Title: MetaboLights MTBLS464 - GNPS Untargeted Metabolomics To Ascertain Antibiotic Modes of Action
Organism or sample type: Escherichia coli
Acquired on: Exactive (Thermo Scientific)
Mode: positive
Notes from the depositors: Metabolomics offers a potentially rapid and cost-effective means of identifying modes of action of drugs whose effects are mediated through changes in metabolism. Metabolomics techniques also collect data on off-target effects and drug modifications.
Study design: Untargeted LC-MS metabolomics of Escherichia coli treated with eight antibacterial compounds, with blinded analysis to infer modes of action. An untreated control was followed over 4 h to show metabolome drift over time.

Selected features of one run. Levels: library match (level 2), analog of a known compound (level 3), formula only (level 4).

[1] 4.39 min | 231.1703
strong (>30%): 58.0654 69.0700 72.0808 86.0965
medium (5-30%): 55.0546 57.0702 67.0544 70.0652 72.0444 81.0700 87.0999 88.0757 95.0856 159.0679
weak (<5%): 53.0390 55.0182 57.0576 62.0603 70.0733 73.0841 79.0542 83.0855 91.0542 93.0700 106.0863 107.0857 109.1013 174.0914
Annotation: Assigned ions: 86.0965 C5H12N+, 72.0808 C4H10N+. Ion C11H23N2O3+, likely [M+H]+ of C11H22N2O3; structure open. Likely class: Carboxylic acids and derivatives. Estimated probability 0.94.

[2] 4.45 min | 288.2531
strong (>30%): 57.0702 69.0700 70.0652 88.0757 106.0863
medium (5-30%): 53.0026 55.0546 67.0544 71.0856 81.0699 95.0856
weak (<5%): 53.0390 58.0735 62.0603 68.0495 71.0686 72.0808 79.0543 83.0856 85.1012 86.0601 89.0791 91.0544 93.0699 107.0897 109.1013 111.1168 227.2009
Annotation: Assigned ions: 88.0757 C4H10NO+, 70.0652 C4H8N+. The ion is C16H34NO3+. Likely class: Fatty Acyls. Estimated probability 1.00.

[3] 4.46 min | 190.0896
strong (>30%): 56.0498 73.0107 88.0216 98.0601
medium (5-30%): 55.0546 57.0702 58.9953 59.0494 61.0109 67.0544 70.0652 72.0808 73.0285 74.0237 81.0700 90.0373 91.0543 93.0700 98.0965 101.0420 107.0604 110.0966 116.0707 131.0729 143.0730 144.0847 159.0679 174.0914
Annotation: Main product ions: 98.0601 C5H8NO+, 88.0216 C3H6NS+, 73.0107 C3H5S+, 56.0498 C3H6N+. Ion C8H16NO2S+, likely [M+H]+ of C8H15NO2S; structure open. Estimated probability 0.92.
Structure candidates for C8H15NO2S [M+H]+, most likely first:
2-propan-2-yl-1,3-thiazinane-4-carboxylic acid, CC(C)C1NC(C(=O)O)CCS1, p=0.42
CC1(C)NC(C(=O)O)C(C)(C)S1, p=0.12
2-ethyl-2-methyl-1,3-thiazinane-4-carboxylic acid, CCC1(C)NC(C(=O)O)CCS1, p=0.04
CC1(C)CNC(C(=O)O)CCS1 (in silico), p=0.03
none of these, p=0.39

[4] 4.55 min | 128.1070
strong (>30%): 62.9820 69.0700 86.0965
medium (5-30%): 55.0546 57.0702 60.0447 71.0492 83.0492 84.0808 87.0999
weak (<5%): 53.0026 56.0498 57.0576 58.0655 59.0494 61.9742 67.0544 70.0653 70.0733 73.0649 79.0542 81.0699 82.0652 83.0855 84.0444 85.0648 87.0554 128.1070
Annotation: The ion is C7H14NO+. Estimated probability 1.00.
Structure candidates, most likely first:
3-Amino-5-methylhexanoic acid, CC(C)CC(N)CC(=O)O as [M+H-H2O]+, p=0.24
4-butylazetidin-2-one, CCCCC1CC(=O)N1 as [M+H]+, p=0.05
3-Amino-4-methylhexanoic acid, CCC(C)C(N)CC(=O)O as [M+H-H2O]+, p=0.04
4-(2-methylpropyl)azetidin-2-one, CC(C)CC1CC(=O)N1 as [M+H]+, p=0.03
none of these, p=0.64

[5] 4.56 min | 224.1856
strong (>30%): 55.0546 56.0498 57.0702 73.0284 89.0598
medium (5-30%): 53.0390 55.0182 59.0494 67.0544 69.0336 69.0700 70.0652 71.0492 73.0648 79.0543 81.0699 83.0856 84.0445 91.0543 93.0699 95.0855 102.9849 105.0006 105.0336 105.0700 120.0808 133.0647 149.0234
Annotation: The ion is C10H26NO4+. Another ion of the same compound would help confirm this. Estimated probability 0.94.

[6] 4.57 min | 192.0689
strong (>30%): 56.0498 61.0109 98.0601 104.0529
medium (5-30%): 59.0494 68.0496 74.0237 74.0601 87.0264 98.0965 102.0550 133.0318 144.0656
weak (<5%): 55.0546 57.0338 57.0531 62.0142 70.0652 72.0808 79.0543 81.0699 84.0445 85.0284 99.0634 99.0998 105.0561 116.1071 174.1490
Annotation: Peaks explained: 61.0109 C2H5S+, 56.0498 C3H6N+. Putatively N-acetyl-dl-methionine (C7H13NO3S, [M+H]+): CSCCC(NC(C)=O)C(=O)O. (Carboxylic acids and derivatives)

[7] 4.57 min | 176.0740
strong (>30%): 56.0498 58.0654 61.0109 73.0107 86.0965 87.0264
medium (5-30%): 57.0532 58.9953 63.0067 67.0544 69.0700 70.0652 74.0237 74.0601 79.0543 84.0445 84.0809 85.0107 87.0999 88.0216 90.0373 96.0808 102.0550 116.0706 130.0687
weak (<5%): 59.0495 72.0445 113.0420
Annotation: Main product ions: 87.0264 C4H7S+, 86.0965 C5H12N+, 73.0107 C3H5S+, 61.0109 C2H5S+, 58.0654 C3H8N+, 56.0498 C3H6N+. Ion C7H14NO2S+, likely [M+H]+ of C7H13NO2S; structure open. Likely class: Carboxylic acids and derivatives. Estimated probability 0.82.
Structure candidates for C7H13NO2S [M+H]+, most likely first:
2,2-dimethyl-1,3-thiazinane-4-carboxylic acid, CC1(C)NC(C(=O)O)CCS1, p=0.24
2-ethyl-1,3-thiazinane-4-carboxylic acid, CCC1NC(C(=O)O)CCS1, p=0.23
2-amino-4-prop-1-enylsulfanylbutanoic acid, CC=CSCCC(N)C(=O)O, p=0.04
none of these, p=0.49

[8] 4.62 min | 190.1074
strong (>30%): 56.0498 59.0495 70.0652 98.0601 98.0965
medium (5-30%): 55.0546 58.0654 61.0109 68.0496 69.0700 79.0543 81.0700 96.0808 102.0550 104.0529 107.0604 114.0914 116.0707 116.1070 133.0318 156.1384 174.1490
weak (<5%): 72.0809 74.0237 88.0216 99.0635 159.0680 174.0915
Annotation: Peaks explained: 98.0965 C6H12N+, 98.0601 C5H8NO+. The ion is C8H16NO4+. Estimated probability 0.99.

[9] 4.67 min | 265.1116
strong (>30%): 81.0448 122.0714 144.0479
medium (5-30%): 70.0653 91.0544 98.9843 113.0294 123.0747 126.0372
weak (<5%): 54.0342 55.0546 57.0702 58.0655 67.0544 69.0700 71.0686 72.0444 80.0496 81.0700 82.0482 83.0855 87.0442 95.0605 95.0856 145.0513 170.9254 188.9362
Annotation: Fragment formulas: 122.0714 C6H8N3+, 81.0448 C4H5N2+. Tentative: Thiamine (C12H17N4OS, [M]+), Cc1ncc(C[n+]2csc(CCO)c2C)c(=N)[nH]1, or a close isomer.

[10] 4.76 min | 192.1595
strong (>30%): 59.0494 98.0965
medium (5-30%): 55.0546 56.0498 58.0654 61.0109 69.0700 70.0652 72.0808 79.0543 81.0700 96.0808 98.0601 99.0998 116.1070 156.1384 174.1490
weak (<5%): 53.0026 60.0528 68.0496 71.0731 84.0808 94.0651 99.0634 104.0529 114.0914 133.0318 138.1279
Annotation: Main product ions: 98.0965 C6H12N+, 59.0494 C3H7O+, 56.0498 C3H6N+. Tentative: Triisopropanolamine (C9H21NO3, [M+H]+), CC(O)CN(CC(C)O)CC(C)O, or a close isomer.

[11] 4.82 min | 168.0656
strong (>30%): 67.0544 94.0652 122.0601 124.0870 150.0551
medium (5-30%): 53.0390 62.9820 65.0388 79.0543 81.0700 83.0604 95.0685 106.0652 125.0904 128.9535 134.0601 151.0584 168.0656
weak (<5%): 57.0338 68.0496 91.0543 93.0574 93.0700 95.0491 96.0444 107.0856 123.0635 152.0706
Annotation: Fragment formulas: 150.0551 C8H8NO2+, 122.0601 C7H8NO+, 94.0652 C6H8N+. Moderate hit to Pyridoxal, Cc1ncc(CO)c(C=O)c1O; C8H9NO3 as [M+H]+. The formula is firmer than the structure.

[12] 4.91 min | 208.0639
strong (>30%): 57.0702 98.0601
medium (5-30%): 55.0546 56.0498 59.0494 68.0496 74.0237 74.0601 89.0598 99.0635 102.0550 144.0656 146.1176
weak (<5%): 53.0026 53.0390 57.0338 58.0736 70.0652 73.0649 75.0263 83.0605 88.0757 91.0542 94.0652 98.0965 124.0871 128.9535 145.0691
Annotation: Peaks explained: 98.0601 C5H8NO+, 89.0598 C4H9O2+, 74.0237 C2H4NO2+, 57.0702 C4H9+, 56.0498 C3H6N+, 55.0546 C4H7+. Ion C7H14NO4S+, likely [M+H]+ of C7H13NO4S; structure open. Estimated probability 0.96.
Structure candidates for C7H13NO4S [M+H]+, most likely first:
N-Acetylmethionine sulfoxide, CC(=O)NC(CCS(C)=O)C(=O)O, p=0.12
none of these, p=0.88

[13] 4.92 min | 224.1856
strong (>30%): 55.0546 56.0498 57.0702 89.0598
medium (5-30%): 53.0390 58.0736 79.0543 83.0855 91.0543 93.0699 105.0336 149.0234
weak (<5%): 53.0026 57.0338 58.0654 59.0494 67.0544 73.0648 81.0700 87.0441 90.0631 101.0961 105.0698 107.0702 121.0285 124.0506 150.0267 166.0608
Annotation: Fragments: 93.0699 C7H9+, 91.0543 C7H7+, 89.0598 C4H9O2+, 57.0702 C4H9+, 55.0546 C4H7+, 53.0390 C4H5+. The ion is C10H26NO4+. Likely class: Organooxygen compounds. Estimated probability 1.00.

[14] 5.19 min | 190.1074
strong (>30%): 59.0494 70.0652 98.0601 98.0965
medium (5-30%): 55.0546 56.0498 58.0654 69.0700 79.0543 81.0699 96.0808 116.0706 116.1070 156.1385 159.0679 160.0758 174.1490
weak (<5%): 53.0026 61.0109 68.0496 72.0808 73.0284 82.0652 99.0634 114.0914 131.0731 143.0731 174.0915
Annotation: Assigned ions: 98.0965 C6H12N+, 98.0601 C5H8NO+, 70.0652 C4H8N+, 59.0494 C3H7O+. The ion is C8H16NO4+. Estimated probability 0.99.

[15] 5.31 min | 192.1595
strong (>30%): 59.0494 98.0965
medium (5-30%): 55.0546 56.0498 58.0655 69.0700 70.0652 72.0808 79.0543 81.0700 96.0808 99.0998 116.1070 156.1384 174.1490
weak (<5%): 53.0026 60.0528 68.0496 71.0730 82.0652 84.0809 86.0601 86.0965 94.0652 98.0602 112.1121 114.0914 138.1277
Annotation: Fragments: 98.0965 C6H12N+, 59.0494 C3H7O+. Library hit: Triisopropanolamine; C9H21NO3; [M+H]+; CC(O)CN(CC(C)O)CC(C)O. Isomers are not excluded.

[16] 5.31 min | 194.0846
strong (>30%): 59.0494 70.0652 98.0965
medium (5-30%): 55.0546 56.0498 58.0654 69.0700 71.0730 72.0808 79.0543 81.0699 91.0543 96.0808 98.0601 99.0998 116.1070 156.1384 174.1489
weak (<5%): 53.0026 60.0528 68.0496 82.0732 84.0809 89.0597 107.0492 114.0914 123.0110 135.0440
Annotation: Main product ions: 98.0965 C6H12N+, 59.0494 C3H7O+. Ion C7H16NO3S+, likely [M+H]+ of C7H15NO3S; structure open. Estimated probability 0.78.

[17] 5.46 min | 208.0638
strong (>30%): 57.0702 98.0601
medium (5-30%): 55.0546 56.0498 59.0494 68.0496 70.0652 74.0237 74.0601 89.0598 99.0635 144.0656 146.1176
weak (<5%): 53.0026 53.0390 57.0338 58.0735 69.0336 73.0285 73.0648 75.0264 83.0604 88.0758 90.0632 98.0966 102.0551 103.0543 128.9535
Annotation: Fragments: 98.0601 C5H8NO+, 89.0598 C4H9O2+, 74.0237 C2H4NO2+, 57.0702 C4H9+, 56.0498 C3H6N+, 55.0546 C4H7+. Ion C7H14NO4S+, likely [M+H]+ of C7H13NO4S; structure open. Likely class: Carboxylic acids and derivatives. Estimated probability 0.96.
Structure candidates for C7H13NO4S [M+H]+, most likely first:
N-Acetylmethionine sulfoxide, CC(=O)NC(CCS(C)=O)C(=O)O, p=0.12
none of these, p=0.88

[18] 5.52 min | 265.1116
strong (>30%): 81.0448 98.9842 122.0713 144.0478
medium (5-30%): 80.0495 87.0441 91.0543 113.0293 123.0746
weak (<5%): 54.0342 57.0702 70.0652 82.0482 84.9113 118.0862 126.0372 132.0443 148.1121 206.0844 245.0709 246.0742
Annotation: Fragments: 122.0713 C6H8N3+, 81.0448 C4H5N2+. The ion is C12H17N4OS+. Estimated probability 0.97.

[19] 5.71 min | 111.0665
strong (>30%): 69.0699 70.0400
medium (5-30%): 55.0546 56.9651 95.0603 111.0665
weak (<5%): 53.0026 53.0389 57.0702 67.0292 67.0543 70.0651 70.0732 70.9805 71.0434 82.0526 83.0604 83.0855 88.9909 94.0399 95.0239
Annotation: The ion is C4H7N4+. Estimated probability 1.00.

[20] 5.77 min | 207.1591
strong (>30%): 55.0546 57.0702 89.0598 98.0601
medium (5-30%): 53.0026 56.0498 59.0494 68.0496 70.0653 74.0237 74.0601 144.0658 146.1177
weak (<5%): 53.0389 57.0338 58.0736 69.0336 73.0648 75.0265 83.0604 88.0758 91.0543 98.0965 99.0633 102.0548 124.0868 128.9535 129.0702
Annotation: Fragment formulas: 89.0598 C4H9O2+, 59.0494 C3H7O+, 57.0702 C4H9+, 55.0546 C4H7+. Ion C10H23O4+, likely [M+H]+ of C10H22O4; structure open. Estimated probability 0.99.
Structure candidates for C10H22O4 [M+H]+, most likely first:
Triethylene glycol monobutyl ether, CCCCOCCOCCOCCO, p=0.24
none of these, p=0.76

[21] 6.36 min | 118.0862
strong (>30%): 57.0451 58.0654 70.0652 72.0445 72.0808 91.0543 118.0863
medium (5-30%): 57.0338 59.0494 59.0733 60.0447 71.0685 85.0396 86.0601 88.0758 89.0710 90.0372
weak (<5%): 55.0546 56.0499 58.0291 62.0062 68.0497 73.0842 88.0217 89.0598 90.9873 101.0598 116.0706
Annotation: Main product ions: 72.0445 C3H6NO+, 70.0652 C4H8N+, 58.0654 C3H8N+. The ion is C5H12NO2+. Estimated probability 0.98.

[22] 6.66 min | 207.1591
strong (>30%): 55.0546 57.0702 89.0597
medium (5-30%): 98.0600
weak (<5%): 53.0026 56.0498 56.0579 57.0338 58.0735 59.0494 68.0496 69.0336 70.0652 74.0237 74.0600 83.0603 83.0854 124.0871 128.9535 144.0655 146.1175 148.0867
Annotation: Main product ions: 89.0597 C4H9O2+, 59.0494 C3H7O+, 57.0702 C4H9+, 55.0546 C4H7+. Ion C10H23O4+, likely [M+H]+ of C10H22O4; structure open. Likely class: Organooxygen compounds. Estimated probability 0.99.
Structure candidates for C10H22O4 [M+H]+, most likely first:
Triethylene glycol monobutyl ether, CCCCOCCOCCOCCO, p=0.24
none of these, p=0.76
